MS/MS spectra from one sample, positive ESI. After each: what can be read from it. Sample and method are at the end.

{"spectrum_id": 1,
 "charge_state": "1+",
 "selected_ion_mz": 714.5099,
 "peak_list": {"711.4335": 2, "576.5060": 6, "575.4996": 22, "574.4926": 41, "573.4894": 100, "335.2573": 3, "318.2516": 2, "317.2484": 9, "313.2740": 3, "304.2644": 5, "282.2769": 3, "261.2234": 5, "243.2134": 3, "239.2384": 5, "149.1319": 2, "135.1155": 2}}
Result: Level 3: PE 34:3 | C39H72NO8P | [M+H]+. Eluted at 9.5 min.
Peaks: 573.4894: C37H65O4+ | 317.2484: C21H33O2+ | 304.2644: C20H34NO+ | 239.2384: C16H31O+

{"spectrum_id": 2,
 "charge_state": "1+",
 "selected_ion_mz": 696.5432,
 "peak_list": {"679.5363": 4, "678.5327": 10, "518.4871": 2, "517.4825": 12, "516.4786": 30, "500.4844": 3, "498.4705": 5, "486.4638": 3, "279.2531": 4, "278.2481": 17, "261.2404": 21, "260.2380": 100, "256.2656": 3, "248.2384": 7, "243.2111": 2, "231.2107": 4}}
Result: Likely formula C40H73NO8 ([M+H]+, ion C40H74NO8+). Estimated probability 0.99. Eluted at 9.8 min.
Peaks: 678.5327: C40H72NO7+ (H2O lost) | 516.4786: C34H62NO2+ | 498.4705: C34H60NO+ | 278.2481: C18H32NO+ | 260.2380: C18H30N+ | 248.2384: C17H30N+

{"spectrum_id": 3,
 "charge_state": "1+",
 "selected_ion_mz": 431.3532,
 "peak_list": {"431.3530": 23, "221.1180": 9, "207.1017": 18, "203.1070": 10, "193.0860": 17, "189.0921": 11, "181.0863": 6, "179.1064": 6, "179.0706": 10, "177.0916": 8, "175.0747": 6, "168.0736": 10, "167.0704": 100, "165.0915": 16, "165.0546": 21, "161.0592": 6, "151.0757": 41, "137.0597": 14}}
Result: Ion formula probably C28H47O3+. Estimated probability 0.72. Eluted at 10.7 min.
Peaks: 431.3530: C28H47O3+ (precursor) | 221.1180: C13H17O3+ | 207.1017: C12H15O3+ | 203.1070: C13H15O2+ | 193.0860: C11H13O3+ | 189.0921: C12H13O2+ | 181.0863: C10H13O3+ | 179.1064: C11H15O2+ | 179.0706: C10H11O3+ | 177.0916: C11H13O2+ | 167.0704: C9H11O3+ | 165.0915: C10H13O2+ | 165.0546: C9H9O3+ | 161.0592: C10H9O2+ | 151.0757: C9H11O2+ | 137.0597: C8H9O2+

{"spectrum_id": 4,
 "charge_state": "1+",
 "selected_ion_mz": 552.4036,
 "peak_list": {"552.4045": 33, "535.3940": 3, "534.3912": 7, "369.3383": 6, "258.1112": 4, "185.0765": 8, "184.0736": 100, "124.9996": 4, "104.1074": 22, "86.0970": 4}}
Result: [M+H]+ of LPC 20:0, C28H58NO7P (rule-based lipid annotation). Eluted at 8.4 min.
Peaks: 552.4045: C28H59NO7P+ (precursor) | 534.3912: C28H57NO6P+ (H2O lost) | 369.3383: C23H45O3+ | 258.1112: C8H21NO6P+ | 184.0736: C5H15NO4P+ | 104.1074: C5H14NO+

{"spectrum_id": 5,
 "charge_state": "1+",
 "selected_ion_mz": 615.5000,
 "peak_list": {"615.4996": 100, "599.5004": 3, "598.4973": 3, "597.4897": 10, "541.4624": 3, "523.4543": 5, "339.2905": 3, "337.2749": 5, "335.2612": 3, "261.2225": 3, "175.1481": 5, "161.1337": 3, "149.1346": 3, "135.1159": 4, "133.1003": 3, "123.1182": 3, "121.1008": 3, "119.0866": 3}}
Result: Likely formula C39H66O5 ([M+H]+, ion C39H67O5+). Estimated probability 0.91. Eluted at 10.4 min.
Peaks: 598.4973: C39H66O4+• | 597.4897: C39H65O4+ (H2O lost) | 541.4624: C36H61O3+ (C3H6O2 lost) | 523.4543: C36H59O2+ (C3H8O3 lost) | 339.2905: C21H39O3+ | 337.2749: C21H37O3+ | 261.2225: C18H29O+ | 175.1481: C13H19+ | 161.1337: C12H17+ | 121.1008: C9H13+ | 119.0866: C9H11+

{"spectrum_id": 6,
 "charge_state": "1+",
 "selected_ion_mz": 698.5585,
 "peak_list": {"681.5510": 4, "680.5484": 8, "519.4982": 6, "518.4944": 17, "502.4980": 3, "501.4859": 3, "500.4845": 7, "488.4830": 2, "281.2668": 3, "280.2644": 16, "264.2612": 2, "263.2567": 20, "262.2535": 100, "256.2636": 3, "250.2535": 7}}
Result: Likely formula C40H75NO8 ([M+H]+, ion C40H76NO8+). Class: Sphingolipids. Estimated probability 0.99. Eluted at 10.2 min.
Peaks: 680.5484: C40H74NO7+ (H2O lost) | 518.4944: C34H64NO2+ | 500.4845: C34H62NO+ | 280.2644: C18H34NO+ | 262.2535: C18H32N+ | 250.2535: C17H32N+

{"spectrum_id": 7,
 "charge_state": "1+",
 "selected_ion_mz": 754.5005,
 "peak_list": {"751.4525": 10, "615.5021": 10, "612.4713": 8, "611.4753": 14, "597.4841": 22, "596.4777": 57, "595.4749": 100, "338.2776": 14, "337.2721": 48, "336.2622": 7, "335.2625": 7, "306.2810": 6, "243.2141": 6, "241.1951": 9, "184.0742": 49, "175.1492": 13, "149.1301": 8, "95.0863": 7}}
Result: Composition C41H73NO9P+; not identified further. Estimated probability 0.92. Eluted at 9.0 min.
Peaks: 615.5021: C39H67O5+ | 595.4749: C39H63O4+ | 306.2810: C20H36NO+ | 241.1951: C18H25+ | 184.0742: C5H15NO4P+ | 175.1492: C13H19+ | 95.0863: C7H11+

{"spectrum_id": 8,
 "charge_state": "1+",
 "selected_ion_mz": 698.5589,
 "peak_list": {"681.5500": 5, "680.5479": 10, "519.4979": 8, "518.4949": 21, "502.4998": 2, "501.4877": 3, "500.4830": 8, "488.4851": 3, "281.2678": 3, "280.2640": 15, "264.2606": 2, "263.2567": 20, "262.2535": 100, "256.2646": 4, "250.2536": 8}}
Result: Likely formula C40H75NO8 ([M+H]+, ion C40H76NO8+). Class: Sphingolipids. Estimated probability 0.99. Eluted at 10.1 min.
Peaks: 680.5479: C40H74NO7+ (H2O lost) | 518.4949: C34H64NO2+ | 500.4830: C34H62NO+ | 280.2640: C18H34NO+ | 262.2535: C18H32N+ | 250.2536: C17H32N+

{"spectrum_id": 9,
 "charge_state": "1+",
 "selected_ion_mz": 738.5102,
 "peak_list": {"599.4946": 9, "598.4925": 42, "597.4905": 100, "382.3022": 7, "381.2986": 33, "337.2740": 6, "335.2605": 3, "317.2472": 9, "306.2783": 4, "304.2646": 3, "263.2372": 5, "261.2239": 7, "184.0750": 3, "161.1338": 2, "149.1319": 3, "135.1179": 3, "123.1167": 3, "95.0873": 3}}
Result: Level 3: PE 36:5 | C41H72NO8P | [M+H]+. Eluted at 9.1 min.
Peaks: 597.4905: C39H65O4+ | 337.2740: C21H37O3+ | 317.2472: C21H33O2+ | 263.2372: C18H31O+

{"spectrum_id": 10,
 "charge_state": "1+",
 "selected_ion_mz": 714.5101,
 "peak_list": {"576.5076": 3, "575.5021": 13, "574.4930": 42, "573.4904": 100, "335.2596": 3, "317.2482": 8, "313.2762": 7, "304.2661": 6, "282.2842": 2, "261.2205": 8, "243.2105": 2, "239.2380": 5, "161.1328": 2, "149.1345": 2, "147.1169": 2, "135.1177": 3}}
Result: Level 3: PE 34:3 | C39H72NO8P | [M+H]+. Eluted at 9.5 min.
Peaks: 573.4904: C37H65O4+ | 317.2482: C21H33O2+ | 239.2380: C16H31O+

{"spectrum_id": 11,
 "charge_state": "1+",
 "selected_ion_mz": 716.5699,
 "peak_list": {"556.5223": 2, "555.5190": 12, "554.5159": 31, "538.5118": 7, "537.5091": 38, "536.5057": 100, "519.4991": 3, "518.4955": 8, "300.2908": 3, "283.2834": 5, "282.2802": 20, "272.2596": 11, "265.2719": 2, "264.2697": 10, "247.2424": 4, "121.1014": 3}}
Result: Likely formula C40H77NO9 ([M+H]+, ion C40H78NO9+). Class: Sphingolipids. Estimated probability 0.99. Eluted at 10.1 min.
Peaks: 554.5159: C34H68NO4+ | 536.5057: C34H66NO3+ | 518.4955: C34H64NO2+ | 282.2802: C18H36NO+ | 272.2596: C16H34NO2+ | 264.2697: C18H34N+

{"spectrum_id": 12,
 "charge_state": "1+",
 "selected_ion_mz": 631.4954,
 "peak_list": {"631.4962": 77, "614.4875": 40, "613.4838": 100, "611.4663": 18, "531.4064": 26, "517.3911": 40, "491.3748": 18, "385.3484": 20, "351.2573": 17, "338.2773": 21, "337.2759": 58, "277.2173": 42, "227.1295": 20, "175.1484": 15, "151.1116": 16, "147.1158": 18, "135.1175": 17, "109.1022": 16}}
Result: Composition C39H67O6+; not identified further. Estimated probability 0.90. Eluted at 10.4 min.
Peaks: 631.4962: C39H67O6+ (precursor) | 613.4838: C39H65O5+ (H2O lost) | 531.4064: C33H55O5+ | 517.3911: C32H53O5+ | 491.3748: C30H51O5+ | 385.3484: C27H45O+ | 337.2759: C21H37O3+ | 277.2173: C18H29O2+ | 175.1484: C13H19+ | 151.1116: C10H15O+ | 135.1175: C10H15+ | 109.1022: C8H13+

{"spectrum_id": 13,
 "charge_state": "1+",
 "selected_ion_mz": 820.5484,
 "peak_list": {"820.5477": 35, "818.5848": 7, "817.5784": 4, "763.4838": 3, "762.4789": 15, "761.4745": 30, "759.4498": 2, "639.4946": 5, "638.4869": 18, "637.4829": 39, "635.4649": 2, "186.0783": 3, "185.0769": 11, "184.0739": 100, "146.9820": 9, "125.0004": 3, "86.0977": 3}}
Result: Composition C44H80NNaO9P+; not identified further. Class: Glycerophospholipids. Estimated probability 0.94. Eluted at 9.3 min.
Peaks: 820.5477: C44H80NNaO9P+ (precursor) | 761.4745: C41H71NaO9P+ (C3H9N lost) | 639.4946: C41H68O3P+ | 146.9820: C2H5NaO4P+

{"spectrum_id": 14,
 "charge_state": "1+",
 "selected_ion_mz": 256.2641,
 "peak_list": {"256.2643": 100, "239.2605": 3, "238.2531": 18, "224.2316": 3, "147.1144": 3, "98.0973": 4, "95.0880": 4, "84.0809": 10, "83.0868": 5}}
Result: Likely formula C16H33NO ([M+H]+, ion C16H34NO+). Estimated probability 0.94. Eluted at 9.2 min.
Peaks: 256.2643: C16H34NO+ (precursor) | 238.2531: C16H32N+ (H2O lost) | 98.0973: C6H12N+ | 84.0809: C5H10N+

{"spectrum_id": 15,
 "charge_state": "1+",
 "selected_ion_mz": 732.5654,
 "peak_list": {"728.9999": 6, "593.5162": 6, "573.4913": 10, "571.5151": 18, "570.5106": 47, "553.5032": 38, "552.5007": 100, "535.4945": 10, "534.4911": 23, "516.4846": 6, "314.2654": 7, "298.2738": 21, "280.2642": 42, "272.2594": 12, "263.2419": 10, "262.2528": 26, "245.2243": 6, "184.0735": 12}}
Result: Likely formula C40H77NO10 ([M+H]+, ion C40H78NO10+). Class: Sphingolipids. Estimated probability 0.98. Eluted at 9.7 min.
Peaks: 593.5162: C37H69O5+ | 573.4913: C37H65O4+ | 570.5106: C34H68NO5+ | 552.5007: C34H66NO4+ | 534.4911: C34H64NO3+ | 298.2738: C18H36NO2+ | 280.2642: C18H34NO+ | 272.2594: C16H34NO2+ | 262.2528: C18H32N+ | 184.0735: C9H12O4+•

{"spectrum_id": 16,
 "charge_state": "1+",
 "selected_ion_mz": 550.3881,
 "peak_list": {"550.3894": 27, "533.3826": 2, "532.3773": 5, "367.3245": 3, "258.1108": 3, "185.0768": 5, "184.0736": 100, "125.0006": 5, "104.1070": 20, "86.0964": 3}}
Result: lysophosphatidylcholine; LPC 20:1; C28H56NO7P; [M+H]+. Eluted at 7.8 min.
Peaks: 550.3894: C28H57NO7P+ (precursor) | 532.3773: C28H55NO6P+ (H2O lost) | 184.0736: C5H15NO4P+ | 125.0006: C2H6O4P+ | 104.1070: C5H14NO+

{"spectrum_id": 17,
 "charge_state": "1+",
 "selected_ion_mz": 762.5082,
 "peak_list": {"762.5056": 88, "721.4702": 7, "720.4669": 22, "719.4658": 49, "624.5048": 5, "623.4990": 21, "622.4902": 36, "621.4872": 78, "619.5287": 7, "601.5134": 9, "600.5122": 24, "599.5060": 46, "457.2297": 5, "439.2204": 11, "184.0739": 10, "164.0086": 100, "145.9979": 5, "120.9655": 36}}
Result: Composition C41H74NNaO8P+; not identified further. Class: Glycerophospholipids. Estimated probability 0.95. Eluted at 10.8 min.
Peaks: 762.5056: C41H74NNaO8P+ (precursor) | 719.4658: C39H69NaO8P+ (C2H5N lost) | 599.5060: C39H67O4+ | 164.0086: C2H8NNaO4P+ | 145.9979: C2H6NNaO3P+

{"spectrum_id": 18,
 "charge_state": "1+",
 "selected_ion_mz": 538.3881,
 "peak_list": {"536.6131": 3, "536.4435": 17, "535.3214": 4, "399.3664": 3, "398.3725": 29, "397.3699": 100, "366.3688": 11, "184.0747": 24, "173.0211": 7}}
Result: Composition C27H57NO7P+; not identified further. Class: Glycerophospholipids. Estimated probability 1.00. Eluted at 8.9 min.
Peaks: 397.3699: C25H49O3+ | 184.0747: C5H15NO4P+ | 173.0211: C3H10O6P+

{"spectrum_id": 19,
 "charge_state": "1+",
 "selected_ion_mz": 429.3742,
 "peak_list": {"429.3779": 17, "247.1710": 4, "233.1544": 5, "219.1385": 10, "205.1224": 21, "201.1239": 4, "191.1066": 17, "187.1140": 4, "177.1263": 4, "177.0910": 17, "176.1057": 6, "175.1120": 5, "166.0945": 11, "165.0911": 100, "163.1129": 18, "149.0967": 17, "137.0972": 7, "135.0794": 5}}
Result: Composition C29H49O2+; not identified further. Class: Prenol lipids. Estimated probability 0.99. Eluted at 10.6 min.
Peaks: 429.3779: C29H49O2+ (precursor) | 247.1710: C16H23O2+ | 233.1544: C15H21O2+ | 219.1385: C14H19O2+ | 205.1224: C13H17O2+ | 191.1066: C12H15O2+ | 177.0910: C11H13O2+ | 175.1120: C12H15O+ | 165.0911: C10H13O2+ | 163.1129: C11H15O+ | 149.0967: C10H13O+ | 137.0972: C9H13O+
Candidates, with the chance of each: Cc1c(C)c2c(c(C)c1O)C=CC(C)(CCCC(C)CCCC(C)CCCC(C)C)O2 as [M+H]+ (12%) | Tocopherylquinone, CC1=C(C)C(=O)C(CCC(C)(O)CCCC(C)CCCC(C)CCCC(C)C)=C(C)C1=O as [M+H-H2O]+ (9%) | Cc1c(C)c2c(c(C)c1O)CCC(C)(CCCC(C)CCCC(C)CCCC(C)(C)O)O2 as [M+H-H2O]+ (4%) | 13-hydroxy-alpha-tocopherol, Cc1c(C)c2c(c(C)c1O)CCC(C)(CCCC(C)CCCC(C)CCCC(C)CO)O2 as [M+H-H2O]+ (3%) | none of these (72%)

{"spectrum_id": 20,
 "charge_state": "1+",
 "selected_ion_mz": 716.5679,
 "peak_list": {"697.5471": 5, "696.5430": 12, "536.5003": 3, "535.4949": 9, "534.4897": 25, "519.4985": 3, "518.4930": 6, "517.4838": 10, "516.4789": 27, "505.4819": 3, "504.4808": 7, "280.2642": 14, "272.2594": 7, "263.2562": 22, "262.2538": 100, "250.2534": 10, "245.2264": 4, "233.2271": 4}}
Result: Likely formula C40H77NO9 ([M+H]+, ion C40H78NO9+). Estimated probability 0.92. Eluted at 9.9 min.
Peaks: 534.4897: C34H64NO3+ | 518.4930: C34H64NO2+ | 504.4808: C33H62NO2+ | 280.2642: C18H34NO+ | 272.2594: C16H34NO2+ | 262.2538: C18H32N+ | 250.2534: C17H32N+ | 233.2271: C17H29+

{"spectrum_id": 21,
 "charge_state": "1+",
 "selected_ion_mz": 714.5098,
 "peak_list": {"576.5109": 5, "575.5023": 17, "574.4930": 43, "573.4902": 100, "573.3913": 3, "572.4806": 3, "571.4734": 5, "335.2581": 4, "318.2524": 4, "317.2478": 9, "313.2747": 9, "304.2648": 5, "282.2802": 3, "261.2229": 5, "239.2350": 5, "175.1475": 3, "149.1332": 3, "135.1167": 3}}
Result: [M+H]+ of PE 34:3, C39H72NO8P (rule-based lipid annotation). Eluted at 9.5 min.
Peaks: 573.4902: C37H65O4+ | 571.4734: C37H63O4+ | 335.2581: C21H35O3+ | 317.2478: C21H33O2+ | 313.2747: C19H37O3+ | 304.2648: C20H34NO+ | 261.2229: C18H29O+

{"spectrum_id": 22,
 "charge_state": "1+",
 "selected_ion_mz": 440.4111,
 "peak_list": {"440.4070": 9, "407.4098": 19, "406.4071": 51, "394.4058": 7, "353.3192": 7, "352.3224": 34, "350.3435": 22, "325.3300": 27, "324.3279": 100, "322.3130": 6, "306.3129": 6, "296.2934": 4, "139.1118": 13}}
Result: Likely formula C27H53NO3 ([M+H]+, ion C27H54NO3+). Estimated probability 0.82. Eluted at 10.0 min.
Peaks: 440.4070: C27H54NO3+ (precursor) | 394.4058: C26H52NO+ (CH2O2 lost) | 352.3224: C22H42NO2+ (C5H12O lost) | 350.3435: C23H44NO+ (C4H10O2 lost) | 324.3279: C21H42NO+ | 139.1118: C9H15O+

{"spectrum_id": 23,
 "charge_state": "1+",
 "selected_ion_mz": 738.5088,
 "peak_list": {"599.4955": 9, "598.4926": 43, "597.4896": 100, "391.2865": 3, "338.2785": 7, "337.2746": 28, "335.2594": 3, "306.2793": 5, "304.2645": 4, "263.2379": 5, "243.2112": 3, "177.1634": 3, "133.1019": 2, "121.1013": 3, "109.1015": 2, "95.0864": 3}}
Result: [M+H]+ of PE 36:5, C41H72NO8P (rule-based lipid annotation). Eluted at 10.2 min.
Peaks: 597.4896: C39H65O4+ | 337.2746: C21H37O3+ | 306.2793: C20H36NO+ | 263.2379: C18H31O+

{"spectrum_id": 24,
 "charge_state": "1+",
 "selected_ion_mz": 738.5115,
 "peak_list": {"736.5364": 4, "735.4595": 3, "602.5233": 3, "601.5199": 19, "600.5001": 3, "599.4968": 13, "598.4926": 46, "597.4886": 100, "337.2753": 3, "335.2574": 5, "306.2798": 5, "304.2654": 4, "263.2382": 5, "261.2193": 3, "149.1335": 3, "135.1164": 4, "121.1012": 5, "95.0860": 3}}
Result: PE 36:5, C41H72NO8P, [M+H]+; phosphatidylethanolamine by its class-specific fragments. Eluted at 10.1 min.
Peaks: 601.5199: C39H69O4+ | 597.4886: C39H65O4+ | 306.2798: C20H36NO+ | 263.2382: C18H31O+ | 121.1012: C9H13+

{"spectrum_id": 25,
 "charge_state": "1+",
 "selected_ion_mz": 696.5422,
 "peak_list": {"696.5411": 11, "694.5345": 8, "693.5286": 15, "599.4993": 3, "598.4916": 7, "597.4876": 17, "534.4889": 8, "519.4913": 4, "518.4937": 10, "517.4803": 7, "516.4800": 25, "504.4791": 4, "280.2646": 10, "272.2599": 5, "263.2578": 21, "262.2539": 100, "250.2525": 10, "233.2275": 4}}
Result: Likely formula C40H73NO8 ([M+H]+, ion C40H74NO8+). Class: Sphingolipids. Estimated probability 0.96. Eluted at 10.0 min.
Peaks: 597.4876: C39H65O4+ (CH9NO4 lost) | 534.4889: C34H64NO3+ | 518.4937: C34H64NO2+ | 517.4803: C38H61+ | 516.4800: C34H62NO2+ | 280.2646: C18H34NO+ | 272.2599: C16H34NO2+ | 262.2539: C18H32N+ | 250.2525: C17H32N+

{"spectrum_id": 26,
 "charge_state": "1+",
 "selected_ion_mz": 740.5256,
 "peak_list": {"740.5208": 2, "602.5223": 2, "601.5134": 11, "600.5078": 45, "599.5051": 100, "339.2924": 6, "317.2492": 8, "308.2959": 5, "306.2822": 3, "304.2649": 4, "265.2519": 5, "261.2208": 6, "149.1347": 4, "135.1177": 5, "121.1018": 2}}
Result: [M+H]+ of PE 36:4, C41H74NO8P (rule-based lipid annotation). Eluted at 9.5 min.
Peaks: 740.5208: C41H75NO8P+ (precursor) | 599.5051: C39H67O4+ | 317.2492: C21H33O2+ | 308.2959: C20H38NO+ | 135.1177: C10H15+

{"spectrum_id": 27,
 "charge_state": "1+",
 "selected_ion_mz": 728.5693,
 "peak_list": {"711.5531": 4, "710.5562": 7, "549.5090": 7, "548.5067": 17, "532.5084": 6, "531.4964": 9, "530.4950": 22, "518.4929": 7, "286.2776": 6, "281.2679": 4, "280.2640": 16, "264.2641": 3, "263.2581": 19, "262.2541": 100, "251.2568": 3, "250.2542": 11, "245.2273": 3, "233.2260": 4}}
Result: Likely formula C41H77NO9 ([M+H]+, ion C41H78NO9+). Class: Sphingolipids. Estimated probability 1.00. Eluted at 10.2 min.
Peaks: 710.5562: C41H76NO8+ (H2O lost) | 548.5067: C35H66NO3+ | 532.5084: C35H66NO2+ | 530.4950: C35H64NO2+ | 518.4929: C34H64NO2+ | 280.2640: C18H34NO+ | 262.2541: C18H32N+ | 250.2542: C17H32N+

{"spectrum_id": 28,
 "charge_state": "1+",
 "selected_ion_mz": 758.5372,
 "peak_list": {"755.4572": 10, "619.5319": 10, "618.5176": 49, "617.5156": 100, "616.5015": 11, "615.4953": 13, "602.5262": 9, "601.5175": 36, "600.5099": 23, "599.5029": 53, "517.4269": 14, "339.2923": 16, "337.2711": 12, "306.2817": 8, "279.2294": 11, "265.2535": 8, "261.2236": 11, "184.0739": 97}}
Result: Composition C41H77NO9P+; not identified further. Class: Glycerophospholipids. Estimated probability 0.98. Eluted at 10.0 min.
Peaks: 619.5319: C39H71O5+ | 617.5156: C39H69O5+ | 616.5015: C39H69O3P+• | 602.5262: C35H73NO4P+ | 599.5029: C39H67O4+ | 517.4269: C33H57O4+ | 339.2923: C24H37N+• | 265.2535: C18H33O+ | 184.0739: C5H15NO4P+

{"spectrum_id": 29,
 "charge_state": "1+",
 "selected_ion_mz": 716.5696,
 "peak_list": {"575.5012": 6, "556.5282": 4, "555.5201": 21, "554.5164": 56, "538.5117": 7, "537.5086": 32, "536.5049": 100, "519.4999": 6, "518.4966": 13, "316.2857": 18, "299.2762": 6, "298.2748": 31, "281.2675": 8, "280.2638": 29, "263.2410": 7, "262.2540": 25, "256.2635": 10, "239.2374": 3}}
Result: Likely formula C40H77NO9 ([M+H]+, ion C40H78NO9+). Class: Fatty Acyls. Estimated probability 0.99. Eluted at 9.9 min.
Peaks: 554.5164: C34H68NO4+ | 536.5049: C34H66NO3+ | 518.4966: C34H64NO2+ | 316.2857: C18H38NO3+ | 298.2748: C18H36NO2+ | 280.2638: C18H34NO+ | 262.2540: C18H32N+ | 256.2635: C16H34NO+

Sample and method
Source given for the study: food metagenome
Mass spectrometer: maXis
Run details: setting: food; food type: Pine_nuts_Pignolias; method: C18 RP-UHPLC, positive mode, Bruker maXis Impact; extract: ethanol; material: pine nut, Trader Joe's; dry toasted
Project: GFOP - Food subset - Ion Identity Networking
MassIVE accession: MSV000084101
